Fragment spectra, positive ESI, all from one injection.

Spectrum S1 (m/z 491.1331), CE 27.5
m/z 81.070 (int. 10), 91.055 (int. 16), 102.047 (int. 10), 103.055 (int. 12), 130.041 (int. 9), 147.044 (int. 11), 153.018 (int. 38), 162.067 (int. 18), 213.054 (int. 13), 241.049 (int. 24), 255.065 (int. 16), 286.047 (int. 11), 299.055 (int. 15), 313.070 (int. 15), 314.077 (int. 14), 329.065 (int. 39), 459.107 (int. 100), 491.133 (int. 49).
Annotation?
Best ion formula, uncertain: C27H23O9+.
Assigned peaks: m/z 81.070 C6H9+; m/z 91.055 C7H7+; m/z 102.047 C8H6+•; m/z 103.055 C8H7+; m/z 147.044 C9H7O2+; m/z 153.018 C7H5O4+; m/z 162.067 C10H10O2+•; m/z 213.054 C13H9O3+; m/z 241.049 C14H9O4+; m/z 255.065 C15H11O4+; m/z 286.047 C15H10O6+•; m/z 299.055 C16H11O6+; m/z 313.070 C17H13O6+; m/z 329.065 C17H13O7+; m/z 459.107 C26H19O8+; m/z 491.133 C27H23O9+ precursor

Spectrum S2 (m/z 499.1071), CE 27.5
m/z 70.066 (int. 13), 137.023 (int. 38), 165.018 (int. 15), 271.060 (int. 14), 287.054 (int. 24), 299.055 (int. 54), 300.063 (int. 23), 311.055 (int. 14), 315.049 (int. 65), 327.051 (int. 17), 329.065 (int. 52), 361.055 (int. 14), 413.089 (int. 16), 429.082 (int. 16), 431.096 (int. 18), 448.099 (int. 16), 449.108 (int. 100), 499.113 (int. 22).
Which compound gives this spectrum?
No confident match or formula.

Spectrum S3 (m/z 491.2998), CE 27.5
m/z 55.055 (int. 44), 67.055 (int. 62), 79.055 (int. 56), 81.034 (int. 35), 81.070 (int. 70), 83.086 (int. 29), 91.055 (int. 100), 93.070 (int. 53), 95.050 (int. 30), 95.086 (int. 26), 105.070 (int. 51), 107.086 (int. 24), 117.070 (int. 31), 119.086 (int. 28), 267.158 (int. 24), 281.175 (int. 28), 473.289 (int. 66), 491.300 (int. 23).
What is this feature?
Ion formula C28H43O7+; adduct and structure open.
Assigned peaks: m/z 55.055 C4H7+; m/z 67.055 C5H7+; m/z 79.055 C6H7+; m/z 81.034 C5H5O+; m/z 81.070 C6H9+; m/z 83.086 C6H11+; m/z 91.055 C7H7+; m/z 93.070 C7H9+; m/z 95.050 C6H7O+; m/z 95.086 C7H11+; m/z 105.070 C8H9+; m/z 107.086 C8H11+; m/z 117.070 C9H9+; m/z 119.086 C9H11+; m/z 281.175 C16H25O4+; m/z 473.289 C28H41O6+; m/z 491.300 C28H43O7+ precursor

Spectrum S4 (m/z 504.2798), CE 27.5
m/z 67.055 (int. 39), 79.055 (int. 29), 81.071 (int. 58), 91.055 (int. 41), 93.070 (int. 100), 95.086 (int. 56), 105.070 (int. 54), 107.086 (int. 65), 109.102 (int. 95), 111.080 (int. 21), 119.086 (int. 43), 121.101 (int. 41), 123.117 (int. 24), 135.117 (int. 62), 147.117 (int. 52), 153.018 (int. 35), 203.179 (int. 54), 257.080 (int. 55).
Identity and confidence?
Ion C24H42NO10+, likely [M+NH4]+ of C24H38O10; structure open.
Assigned peaks: m/z 67.055 C5H7+; m/z 79.055 C6H7+; m/z 81.071 C6H9+; m/z 91.055 C7H7+; m/z 93.070 C7H9+; m/z 95.086 C7H11+; m/z 105.070 C8H9+; m/z 107.086 C8H11+; m/z 109.102 C8H13+; m/z 111.080 C7H11O+; m/z 119.086 C9H11+; m/z 121.101 C9H13+; m/z 123.117 C9H15+; m/z 135.117 C10H15+; m/z 147.117 C11H15+; m/z 153.018 C7H5O4+; m/z 203.179 C15H23+; m/z 257.080 C15H13O4+

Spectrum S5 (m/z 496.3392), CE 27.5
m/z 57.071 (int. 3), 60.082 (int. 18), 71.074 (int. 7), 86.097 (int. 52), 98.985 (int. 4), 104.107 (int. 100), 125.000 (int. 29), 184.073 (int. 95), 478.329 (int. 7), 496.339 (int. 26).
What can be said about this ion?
Lipid: LPC 16:0 (C24H50NO7P, [M+H]+).
Assigned peaks: m/z 60.082 C3H10N+; m/z 86.097 C5H12N+; m/z 98.985 H4O4P+; m/z 104.107 C5H14NO+; m/z 125.000 C2H6O4P+; m/z 184.073 C5H15NO4P+; m/z 478.329 C24H49NO6P+; m/z 496.339 C24H51NO7P+ precursor

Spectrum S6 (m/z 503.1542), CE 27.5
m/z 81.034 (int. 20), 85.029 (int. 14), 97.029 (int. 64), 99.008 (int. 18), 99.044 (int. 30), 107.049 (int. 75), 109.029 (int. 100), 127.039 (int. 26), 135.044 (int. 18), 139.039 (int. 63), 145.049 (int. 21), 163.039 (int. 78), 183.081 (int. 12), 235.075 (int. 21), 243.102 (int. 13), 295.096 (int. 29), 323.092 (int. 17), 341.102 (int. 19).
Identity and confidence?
Ion formula C25H27O11+; adduct and structure open.
Assigned peaks: m/z 81.034 C5H5O+; m/z 85.029 C4H5O2+; m/z 97.029 C5H5O2+; m/z 99.008 C4H3O3+; m/z 99.044 C5H7O2+; m/z 107.049 C7H7O+; m/z 109.029 C6H5O2+; m/z 127.039 C6H7O3+; m/z 135.044 C8H7O2+; m/z 139.039 C7H7O3+; m/z 145.049 C6H9O4+; m/z 163.039 C9H7O3+; m/z 183.081 C13H11O+; m/z 235.075 C16H11O2+; m/z 243.102 C15H15O3+; m/z 295.096 C18H15O4+; m/z 323.092 C19H15O5+; m/z 341.102 C19H17O6+

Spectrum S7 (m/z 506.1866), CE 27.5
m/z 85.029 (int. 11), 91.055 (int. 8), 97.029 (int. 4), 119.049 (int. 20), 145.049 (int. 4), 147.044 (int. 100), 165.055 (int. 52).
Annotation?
Ion C21H32NO13+, likely [M+NH4]+ of C21H28O13; structure open.
Possible structures for C21H28O13 [M+NH4]+ (probability): O=C(C=Cc1ccc(OC2OC(CO)C(O)C(O)C2O)cc1)OC1OC(CO)C(O)C(O)C1O (in silico) (0.20); none of these (0.80)
Assigned peaks: m/z 85.029 C4H5O2+; m/z 91.055 C7H7+; m/z 97.029 C5H5O2+; m/z 119.049 C8H7O+; m/z 145.049 C6H9O4+; m/z 147.044 C9H7O2+; m/z 165.055 C9H9O3+

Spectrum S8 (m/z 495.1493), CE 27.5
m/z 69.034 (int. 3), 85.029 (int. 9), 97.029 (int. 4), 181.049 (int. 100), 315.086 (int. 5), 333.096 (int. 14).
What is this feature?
Ion C23H27O12+, likely [M+H]+ of C23H26O12; structure open. Class: Flavonoids.
Assigned peaks: m/z 85.029 C4H5O2+; m/z 97.029 C5H5O2+; m/z 181.049 C9H9O4+; m/z 315.086 C17H15O6+; m/z 333.096 C17H17O7+

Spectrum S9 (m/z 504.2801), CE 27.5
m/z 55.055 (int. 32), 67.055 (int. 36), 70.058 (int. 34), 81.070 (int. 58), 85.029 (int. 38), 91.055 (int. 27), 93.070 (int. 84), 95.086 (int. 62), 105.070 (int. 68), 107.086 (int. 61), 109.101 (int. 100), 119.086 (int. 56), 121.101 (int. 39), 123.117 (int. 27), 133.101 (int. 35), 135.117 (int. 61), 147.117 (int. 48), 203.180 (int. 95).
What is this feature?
Ion C24H42NO10+, likely [M+NH4]+ of C24H38O10; structure open.
Assigned peaks: m/z 55.055 C4H7+; m/z 67.055 C5H7+; m/z 81.070 C6H9+; m/z 85.029 C4H5O2+; m/z 91.055 C7H7+; m/z 93.070 C7H9+; m/z 95.086 C7H11+; m/z 105.070 C8H9+; m/z 107.086 C8H11+; m/z 109.101 C8H13+; m/z 119.086 C9H11+; m/z 121.101 C9H13+; m/z 123.117 C9H15+; m/z 133.101 C10H13+; m/z 135.117 C10H15+; m/z 147.117 C11H15+; m/z 203.180 C15H23+

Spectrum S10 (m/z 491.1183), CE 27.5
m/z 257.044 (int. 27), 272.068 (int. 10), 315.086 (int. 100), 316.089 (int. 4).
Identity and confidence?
Ion C23H23O12+, likely [M+H]+ of C23H22O12; structure open. Class: Flavonoids.
Assigned peaks: m/z 257.044 C14H9O5+; m/z 272.068 C15H12O5+•; m/z 315.086 C17H15O6+

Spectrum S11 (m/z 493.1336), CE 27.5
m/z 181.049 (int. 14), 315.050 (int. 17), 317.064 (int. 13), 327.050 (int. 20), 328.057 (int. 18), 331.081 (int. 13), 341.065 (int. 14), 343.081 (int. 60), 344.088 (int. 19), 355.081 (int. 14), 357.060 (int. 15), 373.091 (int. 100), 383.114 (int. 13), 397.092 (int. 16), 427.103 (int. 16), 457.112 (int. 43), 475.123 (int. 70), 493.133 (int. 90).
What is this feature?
Ion formula C23H25O12+; adduct and structure open.
Assigned peaks: m/z 181.049 C9H9O4+; m/z 315.050 C16H11O7+; m/z 327.050 C17H11O7+; m/z 328.057 C17H12O7+•; m/z 331.081 C17H15O7+; m/z 341.065 C18H13O7+; m/z 343.081 C18H15O7+; m/z 344.088 C18H16O7+•; m/z 355.081 C19H15O7+; m/z 357.060 C18H13O8+; m/z 373.091 C19H17O8+; m/z 383.114 C21H19O7+; m/z 397.092 C21H17O8+; m/z 427.103 C22H19O9+; m/z 457.112 C23H21O10+; m/z 475.123 C23H23O11+; m/z 493.133 C23H25O12+ precursor

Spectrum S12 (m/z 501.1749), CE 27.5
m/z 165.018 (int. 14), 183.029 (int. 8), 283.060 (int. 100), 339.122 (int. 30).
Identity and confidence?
Precursor ion composition C26H29O10+; no structure assigned.
Assigned peaks: m/z 165.018 C8H5O4+; m/z 183.029 C8H7O5+; m/z 283.060 C16H11O5+; m/z 339.122 C20H19O5+

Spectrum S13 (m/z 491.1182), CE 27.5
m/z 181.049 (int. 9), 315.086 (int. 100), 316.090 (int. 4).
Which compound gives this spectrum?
Ion C23H23O12+, likely [M+H]+ of C23H22O12; structure open.
Assigned peaks: m/z 181.049 C9H9O4+; m/z 315.086 C17H15O6+

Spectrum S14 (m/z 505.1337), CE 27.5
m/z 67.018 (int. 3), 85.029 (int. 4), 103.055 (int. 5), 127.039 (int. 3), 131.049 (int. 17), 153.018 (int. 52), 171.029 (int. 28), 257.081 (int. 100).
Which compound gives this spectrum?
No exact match. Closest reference: 6''-Malonylcosmosiin, O=C(O)CC(=O)OCC1OC(Oc2cc(O)c3c(=O)cc(-c4ccc(O)cc4)oc3c2)C(O)C(O)C1O ([M+H]+ 519.1133), shifted by -13.9793 (+H2 -O). (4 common, 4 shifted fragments) Likely C24H24O12, observed as [M+H]+. Treat the relationship as a lead only.
Assigned peaks: m/z 67.018 C4H3O+; m/z 131.049 C9H7O+; m/z 153.018 C7H5O4+; m/z 171.029 C7H7O5+; m/z 257.081 C15H13O4+

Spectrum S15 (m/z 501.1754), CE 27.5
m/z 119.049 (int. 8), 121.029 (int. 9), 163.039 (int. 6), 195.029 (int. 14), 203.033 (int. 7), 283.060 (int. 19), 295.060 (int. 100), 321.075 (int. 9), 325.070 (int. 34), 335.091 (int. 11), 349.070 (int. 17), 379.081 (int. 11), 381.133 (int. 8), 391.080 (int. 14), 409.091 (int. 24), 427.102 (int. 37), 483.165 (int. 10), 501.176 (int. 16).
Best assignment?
Ion C26H29O10+, likely [M+H]+ of C26H28O10; structure open.
Assigned peaks: m/z 119.049 C8H7O+; m/z 121.029 C7H5O2+; m/z 163.039 C9H7O3+; m/z 195.029 C9H7O5+; m/z 203.033 C11H7O4+; m/z 283.060 C16H11O5+; m/z 295.060 C17H11O5+; m/z 321.075 C19H13O5+; m/z 325.070 C18H13O6+; m/z 335.091 C20H15O5+; m/z 381.133 C22H21O6+; m/z 427.102 C22H19O9+; m/z 483.165 C26H27O9+; m/z 501.176 C26H29O10+ precursor

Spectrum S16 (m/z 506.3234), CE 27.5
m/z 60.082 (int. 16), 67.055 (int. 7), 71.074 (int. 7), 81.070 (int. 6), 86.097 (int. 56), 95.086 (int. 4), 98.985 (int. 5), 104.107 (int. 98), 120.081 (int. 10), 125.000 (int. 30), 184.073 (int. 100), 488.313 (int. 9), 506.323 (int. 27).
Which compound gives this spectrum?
LPC 17:2, C25H48NO7P, [M+H]+; lysophosphatidylcholine by its class-specific fragments.
Assigned peaks: m/z 60.082 C3H10N+; m/z 67.055 C5H7+; m/z 81.070 C6H9+; m/z 86.097 C5H12N+; m/z 98.985 H4O4P+; m/z 104.107 C5H14NO+; m/z 120.081 C8H10N+; m/z 125.000 C2H6O4P+; m/z 184.073 C5H15NO4P+; m/z 488.313 C25H47NO6P+; m/z 506.323 C25H49NO7P+ precursor

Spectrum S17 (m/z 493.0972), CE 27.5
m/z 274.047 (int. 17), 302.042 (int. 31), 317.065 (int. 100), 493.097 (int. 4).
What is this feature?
Ion C22H21O13+, likely [M+H]+ of C22H20O13; structure open. Class: Flavonoids.
Assigned peaks: m/z 274.047 C14H10O6+•; m/z 302.042 C15H10O7+•; m/z 317.065 C16H13O7+; m/z 493.097 C22H21O13+ precursor

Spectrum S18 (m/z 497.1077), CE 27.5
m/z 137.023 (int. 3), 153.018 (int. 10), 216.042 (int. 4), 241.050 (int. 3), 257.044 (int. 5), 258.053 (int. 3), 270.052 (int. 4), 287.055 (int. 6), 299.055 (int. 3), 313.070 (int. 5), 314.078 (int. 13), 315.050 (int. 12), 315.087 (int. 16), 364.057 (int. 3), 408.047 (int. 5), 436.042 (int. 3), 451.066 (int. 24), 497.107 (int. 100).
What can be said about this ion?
Best ion formula, uncertain: C25H21O11+.
Assigned peaks: m/z 137.023 C7H5O3+; m/z 153.018 C7H5O4+; m/z 216.042 C12H8O4+•; m/z 241.050 C14H9O4+; m/z 257.044 C14H9O5+; m/z 258.053 C14H10O5+•; m/z 270.052 C15H10O5+•; m/z 287.055 C15H11O6+; m/z 299.055 C16H11O6+; m/z 313.070 C17H13O6+; m/z 314.078 C17H14O6+•; m/z 315.050 C16H11O7+; m/z 315.087 C17H15O6+; m/z 364.057 C20H12O7+•; m/z 408.047 C21H12O9+•; m/z 436.042 C22H12O10+•; m/z 451.066 C23H15O10+; m/z 497.107 C25H21O11+ precursor

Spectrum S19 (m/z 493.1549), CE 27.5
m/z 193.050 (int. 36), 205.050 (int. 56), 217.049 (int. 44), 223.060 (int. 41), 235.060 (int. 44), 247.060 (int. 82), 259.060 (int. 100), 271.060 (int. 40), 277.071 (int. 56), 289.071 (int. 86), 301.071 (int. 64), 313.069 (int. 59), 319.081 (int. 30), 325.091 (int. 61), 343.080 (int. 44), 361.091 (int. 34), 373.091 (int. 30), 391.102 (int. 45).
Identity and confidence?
Ion C20H29O14+, likely [M+H]+ of C20H28O14; structure open.
Possible structures for C20H28O14 [M+H]+ (probability): CC(=O)c1c(O)c(C2OC(CO)C(O)C(O)C2O)c(O)c(C2OC(CO)C(O)C(O)C2O)c1O (0.49); none of these (0.51)
Assigned peaks: m/z 193.050 C10H9O4+; m/z 205.050 C11H9O4+; m/z 217.049 C12H9O4+; m/z 223.060 C11H11O5+; m/z 235.060 C12H11O5+; m/z 247.060 C13H11O5+; m/z 259.060 C14H11O5+; m/z 271.060 C15H11O5+; m/z 343.080 C18H15O7+; m/z 361.091 C18H17O8+; m/z 391.102 C19H19O9+

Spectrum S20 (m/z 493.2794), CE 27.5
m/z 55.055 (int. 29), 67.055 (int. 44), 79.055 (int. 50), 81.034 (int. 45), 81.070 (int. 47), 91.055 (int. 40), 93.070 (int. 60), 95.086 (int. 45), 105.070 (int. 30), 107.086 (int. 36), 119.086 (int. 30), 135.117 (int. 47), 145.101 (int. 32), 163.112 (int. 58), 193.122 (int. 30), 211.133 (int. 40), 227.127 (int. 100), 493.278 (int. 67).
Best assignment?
Best ion formula, uncertain: C27H41O8+.
Assigned peaks: m/z 55.055 C4H7+; m/z 67.055 C5H7+; m/z 79.055 C6H7+; m/z 81.034 C5H5O+; m/z 81.070 C6H9+; m/z 91.055 C7H7+; m/z 93.070 C7H9+; m/z 95.086 C7H11+; m/z 105.070 C8H9+; m/z 107.086 C8H11+; m/z 119.086 C9H11+; m/z 135.117 C10H15+; m/z 145.101 C11H13+; m/z 163.112 C11H15O+; m/z 193.122 C12H17O2+; m/z 211.133 C12H19O3+; m/z 227.127 C12H19O4+; m/z 493.278 C27H41O8+ precursor

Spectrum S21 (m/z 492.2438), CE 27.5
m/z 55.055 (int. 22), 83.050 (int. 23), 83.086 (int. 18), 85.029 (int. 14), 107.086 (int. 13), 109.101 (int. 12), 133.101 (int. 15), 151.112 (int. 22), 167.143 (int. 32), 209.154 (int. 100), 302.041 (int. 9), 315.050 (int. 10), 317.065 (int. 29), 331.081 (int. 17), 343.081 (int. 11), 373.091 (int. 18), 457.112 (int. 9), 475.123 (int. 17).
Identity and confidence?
Ion C22H38NO11+, likely [M+NH4]+ of C22H34O11; structure open.
Assigned peaks: m/z 55.055 C4H7+; m/z 83.050 C5H7O+; m/z 83.086 C6H11+; m/z 85.029 C4H5O2+; m/z 107.086 C8H11+; m/z 109.101 C8H13+; m/z 133.101 C10H13+; m/z 151.112 C10H15O+; m/z 167.143 C11H19O+; m/z 209.154 C13H21O2+

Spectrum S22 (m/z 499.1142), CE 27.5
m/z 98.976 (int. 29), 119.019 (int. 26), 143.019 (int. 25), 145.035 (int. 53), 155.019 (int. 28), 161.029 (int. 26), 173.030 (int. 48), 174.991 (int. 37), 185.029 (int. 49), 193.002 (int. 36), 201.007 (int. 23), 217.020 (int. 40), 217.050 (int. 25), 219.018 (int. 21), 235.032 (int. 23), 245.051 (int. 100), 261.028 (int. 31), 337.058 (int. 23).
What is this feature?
Unknown.

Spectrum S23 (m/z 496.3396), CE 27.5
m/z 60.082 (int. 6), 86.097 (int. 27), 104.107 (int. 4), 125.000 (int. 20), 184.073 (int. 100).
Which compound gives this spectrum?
LPC 16:0, C24H50NO7P, [M+H]+; lysophosphatidylcholine by its class-specific fragments.
Assigned peaks: m/z 60.082 C3H10N+; m/z 86.097 C5H12N+; m/z 125.000 C2H6O4P+; m/z 184.073 C5H15NO4P+

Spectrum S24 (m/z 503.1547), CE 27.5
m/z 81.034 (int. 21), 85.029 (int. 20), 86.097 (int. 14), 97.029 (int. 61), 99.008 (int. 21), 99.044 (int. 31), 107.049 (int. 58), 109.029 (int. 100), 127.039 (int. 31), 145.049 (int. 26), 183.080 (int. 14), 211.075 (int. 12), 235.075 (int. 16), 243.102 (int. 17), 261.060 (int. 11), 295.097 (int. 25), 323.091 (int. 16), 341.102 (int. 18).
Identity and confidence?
Formula only (level 4): ion C25H27O11+; adduct uncertain.
Assigned peaks: m/z 81.034 C5H5O+; m/z 85.029 C4H5O2+; m/z 97.029 C5H5O2+; m/z 99.008 C4H3O3+; m/z 99.044 C5H7O2+; m/z 107.049 C7H7O+; m/z 109.029 C6H5O2+; m/z 127.039 C6H7O3+; m/z 145.049 C6H9O4+; m/z 183.080 C13H11O+; m/z 211.075 C14H11O2+; m/z 235.075 C16H11O2+; m/z 243.102 C15H15O3+; m/z 261.060 C10H13O8+; m/z 295.097 C18H15O4+; m/z 323.091 C19H15O5+; m/z 341.102 C19H17O6+

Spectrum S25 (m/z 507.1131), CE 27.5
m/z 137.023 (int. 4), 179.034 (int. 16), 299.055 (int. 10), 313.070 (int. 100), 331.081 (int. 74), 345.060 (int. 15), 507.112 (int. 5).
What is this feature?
Ion C23H23O13+, likely [M+H]+ of C23H22O13; structure open.
Assigned peaks: m/z 179.034 C9H7O4+; m/z 299.055 C16H11O6+; m/z 313.070 C17H13O6+; m/z 331.081 C17H15O7+; m/z 345.060 C17H13O8+; m/z 507.112 C23H23O13+ precursor

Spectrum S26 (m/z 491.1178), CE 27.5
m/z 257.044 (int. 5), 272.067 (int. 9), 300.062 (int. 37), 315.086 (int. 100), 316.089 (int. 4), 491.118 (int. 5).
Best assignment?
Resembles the [M+H]+ spectrum of 6-[5,7-dihydroxy-2-(4-hydroxy-3-methoxyphenyl)-4-oxochromen-3-yl]oxy-3,4,5-trihydroxyoxane-2-carboxylic acid (COc1cc(-c2oc3cc(O)cc(O)c3c(=O)c2OC2OC(C(=O)O)C(O)C(O)C2O)ccc1O, m/z 493.0977); the precursor differs by +CH2 -O. 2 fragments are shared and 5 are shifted. Formula C23H22O12, [M+H]+. The scaffold is a hypothesis.
Assigned peaks: m/z 257.044 C14H9O5+; m/z 300.062 C16H12O6+•; m/z 315.086 C17H15O6+; m/z 491.118 C23H23O12+ precursor

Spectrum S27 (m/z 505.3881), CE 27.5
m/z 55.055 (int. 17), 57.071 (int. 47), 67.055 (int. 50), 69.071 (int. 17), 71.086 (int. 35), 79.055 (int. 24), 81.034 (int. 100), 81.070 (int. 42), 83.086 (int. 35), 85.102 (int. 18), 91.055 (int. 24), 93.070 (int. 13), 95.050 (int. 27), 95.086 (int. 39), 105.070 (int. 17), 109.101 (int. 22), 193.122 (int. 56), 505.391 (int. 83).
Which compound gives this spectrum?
Ion formula C31H53O5+; adduct and structure open.
Assigned peaks: m/z 55.055 C4H7+; m/z 57.071 C4H9+; m/z 67.055 C5H7+; m/z 69.071 C5H9+; m/z 71.086 C5H11+; m/z 79.055 C6H7+; m/z 81.034 C5H5O+; m/z 81.070 C6H9+; m/z 83.086 C6H11+; m/z 85.102 C6H13+; m/z 91.055 C7H7+; m/z 93.070 C7H9+; m/z 95.050 C6H7O+; m/z 95.086 C7H11+; m/z 105.070 C8H9+; m/z 109.101 C8H13+; m/z 193.122 C12H17O2+; m/z 505.391 C31H53O5+ precursor

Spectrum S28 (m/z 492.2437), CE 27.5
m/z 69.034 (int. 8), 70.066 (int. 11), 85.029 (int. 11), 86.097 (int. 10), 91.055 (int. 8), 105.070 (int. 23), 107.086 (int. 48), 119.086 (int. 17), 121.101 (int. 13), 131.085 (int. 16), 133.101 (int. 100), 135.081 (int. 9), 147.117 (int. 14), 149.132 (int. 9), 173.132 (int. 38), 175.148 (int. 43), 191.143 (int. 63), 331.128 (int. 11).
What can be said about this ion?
Ion C22H38NO11+, likely [M+NH4]+ of C22H34O11; structure open.
Assigned peaks: m/z 69.034 C4H5O+; m/z 85.029 C4H5O2+; m/z 91.055 C7H7+; m/z 105.070 C8H9+; m/z 107.086 C8H11+; m/z 119.086 C9H11+; m/z 121.101 C9H13+; m/z 131.085 C10H11+; m/z 133.101 C10H13+; m/z 135.081 C9H11O+; m/z 147.117 C11H15+; m/z 149.132 C11H17+; m/z 173.132 C13H17+; m/z 175.148 C13H19+; m/z 191.143 C13H19O+

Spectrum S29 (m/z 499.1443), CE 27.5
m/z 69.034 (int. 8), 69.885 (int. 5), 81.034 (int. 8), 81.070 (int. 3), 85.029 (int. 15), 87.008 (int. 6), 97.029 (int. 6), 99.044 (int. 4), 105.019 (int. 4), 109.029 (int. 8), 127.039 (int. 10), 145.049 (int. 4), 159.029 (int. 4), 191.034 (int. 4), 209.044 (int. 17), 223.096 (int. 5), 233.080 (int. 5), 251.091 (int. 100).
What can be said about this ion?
Best ion formula, uncertain: C22H27O13+.
Assigned peaks: m/z 69.034 C4H5O+; m/z 81.034 C5H5O+; m/z 85.029 C4H5O2+; m/z 87.008 C3H3O3+; m/z 97.029 C5H5O2+; m/z 109.029 C6H5O2+; m/z 127.039 C6H7O3+; m/z 145.049 C6H9O4+; m/z 159.029 C6H7O5+; m/z 191.034 C10H7O4+; m/z 209.044 C10H9O5+; m/z 223.096 C12H15O4+; m/z 233.080 C13H13O4+; m/z 251.091 C13H15O5+

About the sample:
Study organism: Cyperus rotundus
Instrument: Q Exactive
Title: Reference metabolome of Cyperus rotundus, several tissues, redundant spectra removed
